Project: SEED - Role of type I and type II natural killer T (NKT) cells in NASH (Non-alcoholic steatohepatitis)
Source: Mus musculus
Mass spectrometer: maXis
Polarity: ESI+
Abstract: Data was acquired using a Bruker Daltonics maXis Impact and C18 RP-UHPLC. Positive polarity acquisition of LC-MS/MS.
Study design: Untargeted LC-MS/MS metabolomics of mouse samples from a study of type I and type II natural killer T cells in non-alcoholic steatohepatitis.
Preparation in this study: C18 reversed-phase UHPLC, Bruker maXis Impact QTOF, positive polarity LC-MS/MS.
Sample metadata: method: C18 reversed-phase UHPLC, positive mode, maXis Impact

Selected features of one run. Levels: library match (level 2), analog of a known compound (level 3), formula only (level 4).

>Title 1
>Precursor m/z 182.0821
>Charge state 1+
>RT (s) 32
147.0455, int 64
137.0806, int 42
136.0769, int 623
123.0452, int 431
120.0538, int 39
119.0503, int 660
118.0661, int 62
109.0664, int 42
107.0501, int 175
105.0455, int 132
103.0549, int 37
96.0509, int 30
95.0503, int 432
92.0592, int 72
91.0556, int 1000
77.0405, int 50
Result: Fragment formulas: 136.0769 C8H10NO+, 119.0503 C8H7O+, 95.0503 C6H7O+, 91.0556 C7H7+. Level 2: Tyrosine | C9H11NO3 | [M+H]+ | c1cc(CC(N)C(=O)O)ccc1O Isomers are not excluded.

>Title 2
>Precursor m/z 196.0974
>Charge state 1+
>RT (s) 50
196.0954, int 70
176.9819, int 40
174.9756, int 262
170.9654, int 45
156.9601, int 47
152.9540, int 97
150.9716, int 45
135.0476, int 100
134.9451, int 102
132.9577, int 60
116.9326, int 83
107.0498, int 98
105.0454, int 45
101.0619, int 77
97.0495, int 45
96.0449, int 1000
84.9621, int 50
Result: Fragments: 107.0498 C7H7O+, 96.0449 C5H6NO+. Composition C10H14NO3+; not identified further. Estimated probability 0.99.
Ranked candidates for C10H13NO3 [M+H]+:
  1-[5-(hydroxymethyl)oxolan-2-yl]pyridin-4-one, O=c1ccn(C2CCC(CO)O2)cc1 (0.08)
  1-[5-(hydroxymethyl)oxolan-2-yl]pyridin-2-one, O=c1ccccn1C1CCC(CO)O1 (0.04)
  other (0.88)

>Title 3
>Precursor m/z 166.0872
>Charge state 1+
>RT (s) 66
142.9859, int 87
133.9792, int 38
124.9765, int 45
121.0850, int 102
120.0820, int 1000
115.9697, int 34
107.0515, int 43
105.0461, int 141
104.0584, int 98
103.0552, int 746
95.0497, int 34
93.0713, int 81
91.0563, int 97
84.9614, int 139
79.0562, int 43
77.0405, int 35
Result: Fragments: 120.0820 C8H10N+, 103.0552 C8H7+, 93.0713 C7H9+. C9H11NO2, seen as [M+H]+; assigned to Phenylalanine, NC(Cc1ccccc1)C(=O)O. Estimated probability 0.91.
Ranked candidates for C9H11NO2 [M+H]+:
  Phenylalanine, NC(Cc1ccccc1)C(=O)O (0.91)
  other (0.09)

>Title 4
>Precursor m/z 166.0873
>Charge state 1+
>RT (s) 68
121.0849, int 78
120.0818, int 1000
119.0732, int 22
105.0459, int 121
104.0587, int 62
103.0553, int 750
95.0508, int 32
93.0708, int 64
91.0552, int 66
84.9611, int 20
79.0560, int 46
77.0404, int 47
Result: [M+H]+, C9H11NO2, NC(Cc1ccccc1)C(=O)O, Phenylalanine [level 2]

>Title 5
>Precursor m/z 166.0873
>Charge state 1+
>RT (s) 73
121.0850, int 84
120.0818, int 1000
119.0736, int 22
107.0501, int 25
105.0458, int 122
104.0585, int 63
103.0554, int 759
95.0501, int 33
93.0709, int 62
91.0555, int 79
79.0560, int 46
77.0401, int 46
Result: Main product ions: 120.0818 C8H10N+, 103.0554 C8H7+, 91.0555 C7H7+. Level 2: Phenylalanine | C9H11NO2 | [M+H]+ | NC(Cc1ccccc1)C(=O)O

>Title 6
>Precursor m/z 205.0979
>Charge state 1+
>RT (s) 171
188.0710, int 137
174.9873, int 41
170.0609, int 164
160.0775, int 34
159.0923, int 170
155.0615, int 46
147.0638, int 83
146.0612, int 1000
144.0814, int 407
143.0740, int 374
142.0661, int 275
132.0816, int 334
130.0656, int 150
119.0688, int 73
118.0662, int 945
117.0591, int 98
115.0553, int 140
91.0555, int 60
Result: Main product ions: 146.0612 C9H8NO+, 144.0814 C10H10N+, 132.0816 C9H10N+, 118.0662 C8H8N+. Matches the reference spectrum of Tryptophan. Formula C11H12N2O2, ion [M+H]+, structure NC(Cc1c[nH]c2ccccc12)C(=O)O.

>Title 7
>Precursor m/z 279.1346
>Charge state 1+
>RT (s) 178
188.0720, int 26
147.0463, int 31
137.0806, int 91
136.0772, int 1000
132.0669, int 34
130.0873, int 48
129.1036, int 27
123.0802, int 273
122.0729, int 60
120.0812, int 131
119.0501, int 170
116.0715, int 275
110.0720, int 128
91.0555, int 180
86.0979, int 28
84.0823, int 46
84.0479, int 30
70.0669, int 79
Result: Main product ions: 136.0772 C8H10NO+, 120.0812 C8H10N+, 119.0501 C8H7O+, 116.0715 C5H10NO2+, 91.0555 C7H7+, 84.0823 C5H10N+. Tentative: tyrosyl-proline (C14H18N2O4, [M+H]+), NC(Cc1ccc(O)cc1)C(=O)N1CCCC1C(=O)O, or a close isomer.

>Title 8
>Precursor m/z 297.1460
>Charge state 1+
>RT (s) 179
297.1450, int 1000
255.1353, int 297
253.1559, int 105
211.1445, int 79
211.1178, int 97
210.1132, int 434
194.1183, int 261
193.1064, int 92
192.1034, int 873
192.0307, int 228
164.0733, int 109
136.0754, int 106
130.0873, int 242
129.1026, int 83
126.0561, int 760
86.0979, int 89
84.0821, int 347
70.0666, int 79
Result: Assigned ions: 210.1132 C11H16NO3+, 192.1034 C11H14NO2+, 126.0561 C6H8NO2+. Likely formula C14H20N2O5 ([M+H]+, ion C14H21N2O5+). Likely class: Carboxylic acids and derivatives. Estimated probability 0.93.
Ranked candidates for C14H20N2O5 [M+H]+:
  CC(=O)NC(CCCCn1cc(O)c(=O)cc1C)C(=O)O (in silico) (0.07)
  CC(=O)NC(CCCCn1ccc(=O)c(O)c1C)C(=O)O (in silico) (0.05)
  CC(=O)NC(CCCCNCC(=O)c1ccco1)C(=O)O (in silico) (0.04)
  other (0.84)
